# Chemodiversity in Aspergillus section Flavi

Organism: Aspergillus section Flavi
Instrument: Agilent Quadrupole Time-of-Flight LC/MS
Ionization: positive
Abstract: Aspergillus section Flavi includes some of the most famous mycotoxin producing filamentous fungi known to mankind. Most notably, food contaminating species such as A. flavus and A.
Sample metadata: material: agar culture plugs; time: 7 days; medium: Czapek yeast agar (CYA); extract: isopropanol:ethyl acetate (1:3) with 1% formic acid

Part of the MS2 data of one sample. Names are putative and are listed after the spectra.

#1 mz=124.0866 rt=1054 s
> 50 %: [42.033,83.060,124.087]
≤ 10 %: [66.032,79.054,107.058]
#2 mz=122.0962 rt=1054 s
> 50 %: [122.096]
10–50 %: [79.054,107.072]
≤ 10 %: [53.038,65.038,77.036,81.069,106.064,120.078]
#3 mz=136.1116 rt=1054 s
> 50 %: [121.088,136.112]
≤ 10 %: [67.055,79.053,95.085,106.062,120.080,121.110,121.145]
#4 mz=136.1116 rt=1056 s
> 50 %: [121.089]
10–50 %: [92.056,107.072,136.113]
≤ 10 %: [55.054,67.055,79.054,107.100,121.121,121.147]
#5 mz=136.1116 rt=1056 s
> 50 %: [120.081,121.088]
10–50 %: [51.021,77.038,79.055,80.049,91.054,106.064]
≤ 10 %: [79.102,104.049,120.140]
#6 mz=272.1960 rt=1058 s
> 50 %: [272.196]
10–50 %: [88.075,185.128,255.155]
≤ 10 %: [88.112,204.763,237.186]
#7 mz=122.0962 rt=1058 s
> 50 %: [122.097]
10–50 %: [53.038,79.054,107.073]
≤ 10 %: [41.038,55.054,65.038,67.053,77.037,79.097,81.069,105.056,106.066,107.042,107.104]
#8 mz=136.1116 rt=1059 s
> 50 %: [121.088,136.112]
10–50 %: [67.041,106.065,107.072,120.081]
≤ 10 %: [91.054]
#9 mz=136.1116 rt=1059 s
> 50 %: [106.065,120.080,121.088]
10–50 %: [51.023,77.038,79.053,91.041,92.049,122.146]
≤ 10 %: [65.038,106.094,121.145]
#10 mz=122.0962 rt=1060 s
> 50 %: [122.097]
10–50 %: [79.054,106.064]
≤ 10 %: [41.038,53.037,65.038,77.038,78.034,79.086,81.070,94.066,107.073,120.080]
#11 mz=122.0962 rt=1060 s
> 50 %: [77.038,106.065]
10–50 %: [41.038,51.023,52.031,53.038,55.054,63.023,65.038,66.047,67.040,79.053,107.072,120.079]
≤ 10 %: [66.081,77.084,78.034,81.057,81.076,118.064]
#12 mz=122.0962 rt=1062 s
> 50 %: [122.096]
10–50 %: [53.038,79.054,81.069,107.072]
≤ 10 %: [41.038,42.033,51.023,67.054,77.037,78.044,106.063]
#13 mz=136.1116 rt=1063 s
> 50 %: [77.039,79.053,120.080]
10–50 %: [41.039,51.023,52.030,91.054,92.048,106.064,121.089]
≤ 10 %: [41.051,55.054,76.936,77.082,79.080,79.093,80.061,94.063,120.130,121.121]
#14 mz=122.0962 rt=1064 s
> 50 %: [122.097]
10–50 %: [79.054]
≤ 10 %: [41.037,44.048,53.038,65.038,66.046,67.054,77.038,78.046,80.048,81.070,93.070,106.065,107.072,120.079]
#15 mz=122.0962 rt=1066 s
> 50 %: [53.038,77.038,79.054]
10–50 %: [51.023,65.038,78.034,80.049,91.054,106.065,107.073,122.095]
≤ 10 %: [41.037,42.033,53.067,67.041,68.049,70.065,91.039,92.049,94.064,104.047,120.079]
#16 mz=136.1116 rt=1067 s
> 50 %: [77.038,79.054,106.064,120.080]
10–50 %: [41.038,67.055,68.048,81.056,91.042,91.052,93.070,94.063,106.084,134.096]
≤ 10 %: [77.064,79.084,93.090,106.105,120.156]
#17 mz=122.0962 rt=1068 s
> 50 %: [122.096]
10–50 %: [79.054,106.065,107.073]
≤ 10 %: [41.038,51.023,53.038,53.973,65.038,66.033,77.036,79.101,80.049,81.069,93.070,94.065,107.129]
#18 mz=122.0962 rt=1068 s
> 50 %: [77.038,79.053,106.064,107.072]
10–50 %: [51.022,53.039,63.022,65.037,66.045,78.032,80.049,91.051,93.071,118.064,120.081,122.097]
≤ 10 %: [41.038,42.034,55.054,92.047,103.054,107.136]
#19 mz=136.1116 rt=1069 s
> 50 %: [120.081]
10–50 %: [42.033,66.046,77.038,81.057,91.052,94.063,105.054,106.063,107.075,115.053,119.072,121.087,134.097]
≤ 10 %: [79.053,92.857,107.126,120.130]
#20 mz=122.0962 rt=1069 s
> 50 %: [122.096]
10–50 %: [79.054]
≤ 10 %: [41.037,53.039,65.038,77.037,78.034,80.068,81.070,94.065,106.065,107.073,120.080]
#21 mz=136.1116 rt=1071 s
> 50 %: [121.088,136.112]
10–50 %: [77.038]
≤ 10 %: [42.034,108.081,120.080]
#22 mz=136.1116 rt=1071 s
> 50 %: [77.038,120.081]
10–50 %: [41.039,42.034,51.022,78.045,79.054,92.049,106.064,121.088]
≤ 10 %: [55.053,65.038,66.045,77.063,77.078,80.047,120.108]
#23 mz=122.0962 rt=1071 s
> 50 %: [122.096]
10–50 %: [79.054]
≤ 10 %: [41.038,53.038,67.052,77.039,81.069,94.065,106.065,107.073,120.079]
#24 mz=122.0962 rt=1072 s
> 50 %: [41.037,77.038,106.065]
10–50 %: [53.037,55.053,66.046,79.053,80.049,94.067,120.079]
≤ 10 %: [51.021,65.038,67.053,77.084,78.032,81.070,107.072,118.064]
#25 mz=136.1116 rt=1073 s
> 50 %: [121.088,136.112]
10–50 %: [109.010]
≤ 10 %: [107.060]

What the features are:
1 (124.0866): Ion formula C6H10N3+; adduct and structure open. (p = 1.00).
Peak formulas, by exact mass: 124.087 = precursor | 83.060 = C4H7N2+ loss of C2H3N | 42.033 = C2H4N+ loss of C4H6N2
2 (122.0962): Ion C8H12N+, likely [M+H]+ of C8H11N; structure open. Likely class: Pyridines and derivatives.
Peak formulas, by exact mass: 122.096 = precursor | 107.072 = C7H9N+• | 106.064 = C7H8N+ loss of CH4 | 81.069 = C6H9+ loss of C2H3N | 79.054 = C6H7+ loss of C2H5N | 65.038 = C5H5+ loss of C3H7N | 53.038 = C4H5+ loss of C4H7N
Ranked candidates for C8H11N [M+H]+: 2,4,6-Trimethylpyridine, Cc1cc(C)nc(C)c1 48% | 2,3,6-trimethylpyridine, Cc1ccc(C)c(C)n1 6% | other 46%
3 (136.1116): Ion formula C9H14N+; adduct and structure open. (p = 1.00).
Peak formulas, by exact mass: 136.112 = precursor | 121.088 = C8H11N+• | 120.080 = C8H10N+ loss of CH4 | 95.085 = C7H11+ loss of C2H3N | 79.053 = C6H7+ loss of C3H7N
4 (136.1116): Ion formula C9H14N+; adduct and structure open. (p = 1.00).
Peak formulas, by exact mass: 136.113 = precursor | 121.089 = C8H11N+• | 107.072 = C7H9N+• | 79.054 = C6H7+ loss of C3H7N | 67.055 = C5H7+ loss of C4H7N | 55.054 = C4H7+ loss of C5H7N
5 (136.1116): Ion formula C9H14N+; adduct and structure open. (p = 1.00).
Peak formulas, by exact mass: 121.088 = C8H11N+• | 120.081 = C8H10N+ loss of CH4 | 106.064 = C7H8N+ loss of C2H6 | 91.054 = C7H7+ loss of C2H7N | 80.049 = C5H6N+ loss of C4H8 | 79.055 = C6H7+ loss of C3H7N | 77.038 = C6H5+ loss of C3H9N
6 (272.1960): Unknown.
7 (122.0962): Ion formula C8H12N+; adduct and structure open. Likely class: Pyridines and derivatives.
Peak formulas, by exact mass: 122.097 = precursor | 107.073 = C7H9N+• | 106.066 = C7H8N+ loss of CH4 | 81.069 = C6H9+ loss of C2H3N | 79.054 = C6H7+ loss of C2H5N | 65.038 = C5H5+ loss of C3H7N | 55.054 = C4H7+ loss of C4H5N | 53.038 = C4H5+ loss of C4H7N | 41.038 = C3H5+ loss of C5H7N
8 (136.1116): Ion formula C9H14N+; adduct and structure open. Likely class: Pyridines and derivatives. (p = 1.00).
Peak formulas, by exact mass: 136.112 = precursor | 121.088 = C8H11N+• | 120.081 = C8H10N+ loss of CH4 | 107.072 = C7H9N+• | 106.065 = C7H8N+ loss of C2H6 | 91.054 = C7H7+ loss of C2H7N
9 (136.1116): Ion formula C9H14N+; adduct and structure open. (p = 1.00).
Peak formulas, by exact mass: 121.088 = C8H11N+• | 120.080 = C8H10N+ loss of CH4 | 106.065 = C7H8N+ loss of C2H6 | 92.049 = C6H6N+ loss of C3H8 | 79.053 = C6H7+ loss of C3H7N | 77.038 = C6H5+ loss of C3H9N | 65.038 = C5H5+ loss of C4H9N | 51.023 = C4H3+ loss of C5H11N
10 (122.0962): Ion formula C8H12N+; adduct and structure open. Likely class: Pyridines and derivatives.
Peak formulas, by exact mass: 122.097 = precursor | 107.073 = C7H9N+• | 106.064 = C7H8N+ loss of CH4 | 81.070 = C6H9+ loss of C2H3N | 79.054 = C6H7+ loss of C2H5N | 77.038 = C6H5+ loss of C2H7N | 65.038 = C5H5+ loss of C3H7N | 41.038 = C3H5+ loss of C5H7N
11 (122.0962): Ion C8H12N+, likely [M+H]+ of C8H11N; structure open. Likely class: Pyridines and derivatives. (p = 0.97).
Peak formulas, by exact mass: 107.072 = C7H9N+• | 106.065 = C7H8N+ loss of CH4 | 79.053 = C6H7+ loss of C2H5N | 78.034 = C5H4N+ loss of C3H8 | 77.038 = C6H5+ loss of C2H7N | 65.038 = C5H5+ loss of C3H7N | 63.023 = C5H3+ loss of C3H9N | 55.054 = C4H7+ loss of C4H5N | 53.038 = C4H5+ loss of C4H7N | 51.023 = C4H3+ loss of C4H9N | 41.038 = C3H5+ loss of C5H7N
Ranked candidates for C8H11N [M+H]+: 2,4,6-Trimethylpyridine, Cc1cc(C)nc(C)c1 28% | 2,3,6-trimethylpyridine, Cc1ccc(C)c(C)n1 6% | 2,3,5-Trimethylpyridine, Cc1cnc(C)c(C)c1 4% | other 62%
12 (122.0962): Ion formula C8H12N+; adduct and structure open. Likely class: Pyridines and derivatives. (p = 1.00).
Peak formulas, by exact mass: 122.096 = precursor | 107.072 = C7H9N+• | 81.069 = C6H9+ loss of C2H3N | 79.054 = C6H7+ loss of C2H5N | 67.054 = C5H7+ loss of C3H5N | 53.038 = C4H5+ loss of C4H7N | 51.023 = C4H3+ loss of C4H9N | 42.033 = C2H4N+ loss of C6H8 | 41.038 = C3H5+ loss of C5H7N
13 (136.1116): Ion formula C9H14N+; adduct and structure open.
Peak formulas, by exact mass: 121.089 = C8H11N+• | 120.080 = C8H10N+ loss of CH4 | 106.064 = C7H8N+ loss of C2H6 | 91.054 = C7H7+ loss of C2H7N | 79.053 = C6H7+ loss of C3H7N | 77.039 = C6H5+ loss of C3H9N | 55.054 = C4H7+ loss of C5H7N | 51.023 = C4H3+ loss of C5H11N | 41.039 = C3H5+ loss of C6H9N
14 (122.0962): Ion C8H12N+, likely [M+H]+ of C8H11N; structure open. Likely class: Pyridines and derivatives. (p = 0.97).
Peak formulas, by exact mass: 122.097 = precursor | 107.072 = C7H9N+• | 106.065 = C7H8N+ loss of CH4 | 93.070 = C7H9+ loss of CH3N | 81.070 = C6H9+ loss of C2H3N | 79.054 = C6H7+ loss of C2H5N | 77.038 = C6H5+ loss of C2H7N | 67.054 = C5H7+ loss of C3H5N | 65.038 = C5H5+ loss of C3H7N | 53.038 = C4H5+ loss of C4H7N
Ranked candidates for C8H11N [M+H]+: 2,4,6-Trimethylpyridine, Cc1cc(C)nc(C)c1 48% | 2,3,6-trimethylpyridine, Cc1ccc(C)c(C)n1 6% | other 46%
15 (122.0962): Ion formula C8H12N+; adduct and structure open. Likely class: Pyridines and derivatives.
Peak formulas, by exact mass: 122.095 = precursor | 107.073 = C7H9N+• | 106.065 = C7H8N+ loss of CH4 | 92.049 = C6H6N+ loss of C2H6 | 91.054 = C7H7+ loss of CH5N | 80.049 = C5H6N+ loss of C3H6 | 79.054 = C6H7+ loss of C2H5N | 78.034 = C5H4N+ loss of C3H8 | 77.038 = C6H5+ loss of C2H7N | 70.065 = C4H8N+ loss of C4H4 | 68.049 = C4H6N+ loss of C4H6 | 65.038 = C5H5+ loss of C3H7N | 53.038 = C4H5+ loss of C4H7N | 51.023 = C4H3+ loss of C4H9N
16 (136.1116): Ion formula C9H14N+; adduct and structure open. (p = 1.00).
Peak formulas, by exact mass: 120.080 = C8H10N+ loss of CH4 | 106.064 = C7H8N+ loss of C2H6 | 93.070 = C7H9+ loss of C2H5N | 79.054 = C6H7+ loss of C3H7N | 77.038 = C6H5+ loss of C3H9N | 41.038 = C3H5+ loss of C6H9N
17 (122.0962): Ion C8H12N+, likely [M+H]+ of C8H11N; structure open. Likely class: Pyridines and derivatives.
Peak formulas, by exact mass: 122.096 = precursor | 107.073 = C7H9N+• | 106.065 = C7H8N+ loss of CH4 | 93.070 = C7H9+ loss of CH3N | 81.069 = C6H9+ loss of C2H3N | 80.049 = C5H6N+ loss of C3H6 | 79.054 = C6H7+ loss of C2H5N | 66.033 = C4H4N+ loss of C4H8 | 65.038 = C5H5+ loss of C3H7N | 53.038 = C4H5+ loss of C4H7N | 51.023 = C4H3+ loss of C4H9N | 41.038 = C3H5+ loss of C5H7N
Ranked candidates for C8H11N [M+H]+: 2,4,6-Trimethylpyridine, Cc1cc(C)nc(C)c1 48% | 2,3,6-trimethylpyridine, Cc1ccc(C)c(C)n1 6% | other 46%
18 (122.0962): Ion C8H12N+, likely [M+H]+ of C8H11N; structure open. Likely class: Pyridines and derivatives. (p = 0.98).
Peak formulas, by exact mass: 122.097 = precursor | 107.072 = C7H9N+• | 106.064 = C7H8N+ loss of CH4 | 80.049 = C5H6N+ loss of C3H6 | 79.053 = C6H7+ loss of C2H5N | 77.038 = C6H5+ loss of C2H7N | 55.054 = C4H7+ loss of C4H5N | 53.039 = C4H5+ loss of C4H7N | 51.022 = C4H3+ loss of C4H9N | 42.034 = C2H4N+ loss of C6H8
Ranked candidates for C8H11N [M+H]+: 2,4,6-Trimethylpyridine, Cc1cc(C)nc(C)c1 16% | 2,3,5-Trimethylpyridine, Cc1cnc(C)c(C)c1 9% | 2,3,6-trimethylpyridine, Cc1ccc(C)c(C)n1 9% | 2,4,5-trimethylpyridine, Cc1cc(C)c(C)cn1 3% | other 63%
19 (136.1116): Ion formula C9H14N+; adduct and structure open. (p = 0.99).
Peak formulas, by exact mass: 120.081 = C8H10N+ loss of CH4 | 77.038 = C6H5+ loss of C3H9N | 42.033 = C2H4N+ loss of C7H10
20 (122.0962): Ion formula C8H12N+; adduct and structure open. Likely class: Pyridines and derivatives.
Peak formulas, by exact mass: 122.096 = precursor | 107.073 = C7H9N+• | 106.065 = C7H8N+ loss of CH4 | 94.065 = C6H8N+ loss of C2H4 | 81.070 = C6H9+ loss of C2H3N | 79.054 = C6H7+ loss of C2H5N | 78.034 = C5H4N+ loss of C3H8 | 65.038 = C5H5+ loss of C3H7N | 53.039 = C4H5+ loss of C4H7N
21 (136.1116): Ion formula C9H14N+; adduct and structure open.
Peak formulas, by exact mass: 136.112 = precursor | 121.088 = C8H11N+• | 120.080 = C8H10N+ loss of CH4 | 77.038 = C6H5+ loss of C3H9N
22 (136.1116): Ion formula C9H14N+; adduct and structure open. (p = 1.00).
Peak formulas, by exact mass: 121.088 = C8H11N+• | 120.081 = C8H10N+ loss of CH4 | 106.064 = C7H8N+ loss of C2H6 | 92.049 = C6H6N+ loss of C3H8 | 79.054 = C6H7+ loss of C3H7N | 77.038 = C6H5+ loss of C3H9N | 65.038 = C5H5+ loss of C4H9N | 55.053 = C4H7+ loss of C5H7N | 51.022 = C4H3+ loss of C5H11N | 42.034 = C2H4N+ loss of C7H10 | 41.039 = C3H5+ loss of C6H9N
23 (122.0962): Ion formula C8H12N+; adduct and structure open. Likely class: Pyridines and derivatives.
Peak formulas, by exact mass: 122.096 = precursor | 107.073 = C7H9N+• | 106.065 = C7H8N+ loss of CH4 | 94.065 = C6H8N+ loss of C2H4 | 81.069 = C6H9+ loss of C2H3N | 79.054 = C6H7+ loss of C2H5N | 77.039 = C6H5+ loss of C2H7N | 53.038 = C4H5+ loss of C4H7N | 41.038 = C3H5+ loss of C5H7N
24 (122.0962): Ion C8H12N+, likely [M+H]+ of C8H11N; structure open. Likely class: Pyridines and derivatives.
Peak formulas, by exact mass: 106.065 = C7H8N+ loss of CH4 | 81.070 = C6H9+ loss of C2H3N | 80.049 = C5H6N+ loss of C3H6 | 79.053 = C6H7+ loss of C2H5N | 77.038 = C6H5+ loss of C2H7N | 67.053 = C5H7+ loss of C3H5N | 65.038 = C5H5+ loss of C3H7N
Ranked candidates for C8H11N [M+H]+: 2,4,6-Trimethylpyridine, Cc1cc(C)nc(C)c1 28% | 2,3,6-trimethylpyridine, Cc1ccc(C)c(C)n1 6% | 2,3,5-Trimethylpyridine, Cc1cnc(C)c(C)c1 4% | other 62%
25 (136.1116): Ion formula C9H14N+; adduct and structure open.
Peak formulas, by exact mass: 136.112 = precursor | 121.088 = C8H11N+•
